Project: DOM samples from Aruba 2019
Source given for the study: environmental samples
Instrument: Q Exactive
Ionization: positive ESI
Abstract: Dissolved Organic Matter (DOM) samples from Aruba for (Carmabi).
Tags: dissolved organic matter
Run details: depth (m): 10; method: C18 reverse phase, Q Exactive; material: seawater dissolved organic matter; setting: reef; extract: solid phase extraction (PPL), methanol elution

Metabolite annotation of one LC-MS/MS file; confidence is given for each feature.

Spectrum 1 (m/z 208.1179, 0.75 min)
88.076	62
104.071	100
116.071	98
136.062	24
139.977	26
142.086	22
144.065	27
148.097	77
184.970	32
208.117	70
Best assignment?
Ion formula C8H18NO5+; adduct and structure open. (p = 0.99).
Annotated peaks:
  208.117 C8H18NO5+ precursor
  148.097 C6H14NO3+ (loss of C2H4O2)
  144.065 C6H10NO3+ (loss of C2H8O2)
  142.086 C7H12NO2+ (loss of CH6O3)
  116.071 C5H10NO2+ (loss of C3H8O3)
  104.071 C4H10NO2+
  88.076 C4H10NO+

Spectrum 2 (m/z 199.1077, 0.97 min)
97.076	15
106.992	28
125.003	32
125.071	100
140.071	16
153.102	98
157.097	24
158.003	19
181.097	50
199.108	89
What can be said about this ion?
Ion formula C9H15N2O3+; adduct and structure open. (p = 1.00).
Annotated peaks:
  199.108 C9H15N2O3+ precursor
  181.097 C9H13N2O2+ (loss of H2O)
  157.097 C7H13N2O2+ (loss of C2H2O)
  153.102 C8H13N2O+ (loss of CH2O2)
  140.071 C7H10NO2+ (loss of C2H5NO)
  125.071 C6H9N2O+ (loss of C3H6O2)
  97.076 C5H9N2+

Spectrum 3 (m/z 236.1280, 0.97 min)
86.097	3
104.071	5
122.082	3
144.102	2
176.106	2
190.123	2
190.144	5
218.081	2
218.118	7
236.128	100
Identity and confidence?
Ion formula C13H18NO3+; adduct and structure open. (p = 0.99).
Annotated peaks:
  236.128 C13H18NO3+ precursor
  218.118 C13H16NO2+ (loss of H2O)
  190.123 C12H16NO+ (loss of CH2O2)
  144.102 C7H14NO2+ (loss of C6H4O)
  122.082 C4H12NO3+
  104.071 C4H10NO2+
  86.097 C5H12N+

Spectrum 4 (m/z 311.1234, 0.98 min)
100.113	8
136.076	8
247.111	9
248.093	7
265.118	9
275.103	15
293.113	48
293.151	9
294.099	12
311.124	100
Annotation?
C14H19N2O6+; most likely C14H18N2O6 as [M+H]+. No structure assigned. (p = 0.86).
Annotated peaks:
  311.124 C14H19N2O6+ precursor
  294.099 C14H16NO6+ (loss of NH3)
  293.113 C14H17N2O5+ (loss of H2O)
  275.103 C14H15N2O4+ (loss of 2 H2O)
  248.093 C13H14NO4+ (loss of CH5NO2)
  136.076 C8H10NO+
  100.113 C6H14N+

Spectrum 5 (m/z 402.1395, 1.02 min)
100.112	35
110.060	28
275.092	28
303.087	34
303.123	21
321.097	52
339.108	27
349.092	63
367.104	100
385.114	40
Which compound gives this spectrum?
Ion formula C17H24NO10+; adduct and structure open. (p = 1.00).
Annotated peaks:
  385.114 C17H21O10+ (loss of NH3)
  367.104 C17H19O9+ (loss of H2O + NH3)
  349.092 C17H17O8+ (loss of 2 H2O + NH3)
  339.108 C16H19O8+ (loss of CH5NO2)
  321.097 C16H17O7+ (loss of CH7NO3)
  303.087 C16H15O6+ (loss of CH9NO4)
  275.092 C15H15O5+

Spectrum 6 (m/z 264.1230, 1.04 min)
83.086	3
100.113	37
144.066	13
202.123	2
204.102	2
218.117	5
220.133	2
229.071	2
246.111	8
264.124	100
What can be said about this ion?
Ion formula C14H18NO4+; adduct and structure open. (p = 0.99).
Annotated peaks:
  264.124 C14H18NO4+ precursor
  220.133 C13H18NO2+ (loss of CO2)
  204.102 C12H14NO2+ (loss of C2H4O2)
  202.123 C13H16NO+ (loss of CH2O3)
  144.066 C6H10NO3+
  100.113 C6H14N+
  83.086 C6H11+

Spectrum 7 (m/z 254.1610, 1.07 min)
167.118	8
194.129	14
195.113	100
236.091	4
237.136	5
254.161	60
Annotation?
Ion formula C11H20N5O2+; adduct and structure open. Likely class: Carboxylic acids and derivatives. (p = 1.00).
Annotated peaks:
  254.161 C11H20N5O2+ precursor
  237.136 C11H17N4O2+ (loss of NH3)
  195.113 C10H15N2O2+ (loss of CH5N3)
  194.129 C10H16N3O+ (loss of CH4N2O)
  167.118 C9H15N2O+ (loss of C2H5N3O)

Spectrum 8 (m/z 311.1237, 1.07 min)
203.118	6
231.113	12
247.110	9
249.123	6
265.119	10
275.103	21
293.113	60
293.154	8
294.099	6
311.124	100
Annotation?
C14H19N2O6+; most likely C14H18N2O6 as [M+H]+. No structure assigned. (p = 0.87).
Annotated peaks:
  311.124 C14H19N2O6+ precursor
  293.113 C14H17N2O5+ (loss of H2O)
  275.103 C14H15N2O4+ (loss of 2 H2O)
  265.119 C13H17N2O4+ (loss of CH2O2)
  249.123 C13H17N2O3+ (loss of CH2O3)
  231.113 C13H15N2O2+ (loss of CH4O4)
  203.118 C12H15N2O+
